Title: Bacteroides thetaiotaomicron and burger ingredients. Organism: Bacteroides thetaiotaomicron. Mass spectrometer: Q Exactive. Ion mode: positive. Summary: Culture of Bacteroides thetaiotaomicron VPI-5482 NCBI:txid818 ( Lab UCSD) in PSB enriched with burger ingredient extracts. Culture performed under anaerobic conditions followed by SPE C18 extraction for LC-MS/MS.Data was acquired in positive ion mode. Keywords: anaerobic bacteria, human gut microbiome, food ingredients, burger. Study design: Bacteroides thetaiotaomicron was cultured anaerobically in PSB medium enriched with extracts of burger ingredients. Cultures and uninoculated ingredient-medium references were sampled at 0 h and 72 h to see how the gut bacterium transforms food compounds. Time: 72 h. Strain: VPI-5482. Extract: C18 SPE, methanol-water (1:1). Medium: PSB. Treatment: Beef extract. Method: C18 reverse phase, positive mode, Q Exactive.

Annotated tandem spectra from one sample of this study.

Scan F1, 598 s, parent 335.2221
101.0597: 6309 (C5H9O2+)
119.0857: 8022 (C9H11+)
131.0856: 8037 (C10H11+)
133.1013: 7202 (C10H13+)
173.1325: 6304 (C13H17+ (C7H14O4 lost))
175.1481: 10000 (C13H19+ (C7H12O4 lost))
189.1640: 8574 (C14H21+ (C6H10O4 lost))
299.2009: 8994 (C20H27O2+ (2 H2O lost))
317.2113: 8926 (C20H29O3+ (H2O lost))
335.2217: 7275 (C20H31O4+ precursor)
ID: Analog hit: FA 20:4;O | [M+H-H2O]+ | delta +31.9898 | +O2. Ion formula C20H31O4+. The scaffold is a hypothesis.

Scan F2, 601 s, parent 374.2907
67.0546: 3650 (C5H7+)
81.0701: 4341 (C6H9+)
93.0701: 3877 (C7H9+)
133.1011: 3735 (C10H13+)
135.1172: 9507 (C10H15+)
163.1119: 3191 (C11H15O+)
181.1224: 10000 (C11H17O2+ (C9H23NO3 lost))
221.1538: 4104
303.2320: 8633 (C20H31O2+ (H9NO3 lost))
356.2671: 4321
ID: Likely formula C20H36O5 ([M+NH4]+, ion C20H40NO5+). Confidence 0.91.

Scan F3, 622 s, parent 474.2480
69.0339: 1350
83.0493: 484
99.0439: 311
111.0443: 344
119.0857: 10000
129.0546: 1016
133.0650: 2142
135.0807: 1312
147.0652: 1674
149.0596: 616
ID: No annotation.

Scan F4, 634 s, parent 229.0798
81.0701: 1660 (C6H9+ (C7H4N2S lost))
95.0856: 1815
137.1326: 1643
155.1431: 902
161.1329: 823
168.0808: 1149 (C12H10N+ (CH3NS lost))
196.0997: 3452 (C13H12N2+•)
212.0531: 1031 (C13H10NS+ (NH3 lost))
214.0560: 6470 (C12H10N2S+•)
229.0797: 10000 (C13H13N2S+ precursor)
ID: Tentative composition C13H13N2S+. Confidence 0.64.
Chance of each structure for C13H12N2S [M+H]+: 10-methyl-3-phenothiazinamine, CN1c2ccccc2Sc2cc(N)ccc21, p=0.12 | other, p=0.88

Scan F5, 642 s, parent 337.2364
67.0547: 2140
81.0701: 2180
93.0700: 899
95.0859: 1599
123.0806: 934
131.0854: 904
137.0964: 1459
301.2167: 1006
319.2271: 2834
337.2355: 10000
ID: Unknown.

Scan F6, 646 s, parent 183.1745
55.0548: 1681 (C4H7+ (C8H16O lost))
67.0547: 3682 (C5H7+ (C7H16O lost))
69.0703: 859 (C5H9+ (C7H14O lost))
72.0811: 949
81.0701: 3271 (C6H9+ (C6H14O lost))
83.0858: 2177 (C6H11+ (C6H12O lost))
95.0857: 10000 (C7H11+ (C5H12O lost))
109.1014: 4084 (C8H13+ (C4H10O lost))
118.9674: 1118
123.0806: 952
ID: Composition C12H23O+; not identified further. Confidence 1.00.

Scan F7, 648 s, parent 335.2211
67.0545: 2040 (C5H7+)
69.0703: 1503 (C5H9+)
81.0701: 3042 (C6H9+)
93.0700: 2112 (C7H9+)
95.0492: 1406 (C6H7O+)
105.0701: 1559 (C8H9+)
109.0650: 1434 (C7H9O+)
299.2005: 1859 (C20H27O2+ (2 H2O lost))
317.2120: 2295 (C20H29O3+ (H2O lost))
335.2197: 10000 (C20H31O4+ precursor)
ID: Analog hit: FA 18:2;O3 | [M+H-2H2O]+ | delta +42.0106 | +C2H2O. That gives C20H31O4+. The formula is firmer than the structure.

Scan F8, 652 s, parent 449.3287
97.1014: 425 (C7H13+)
119.0856: 482 (C9H11+)
145.1015: 1084 (C11H13+)
147.1169: 556 (C11H15+)
159.1171: 670 (C12H15+)
253.1954: 2268
271.2060: 10000 (C19H27O+ (C8H18O4 lost))
289.2159: 4241 (C19H29O2+ (C8H16O3 lost))
431.3214: 673
449.3255: 1428 (C27H45O5+ precursor)
ID: Likely formula C27H44O5 ([M+H]+, ion C27H45O5+). Likely class: Steroids and steroid derivatives. Confidence 0.95.
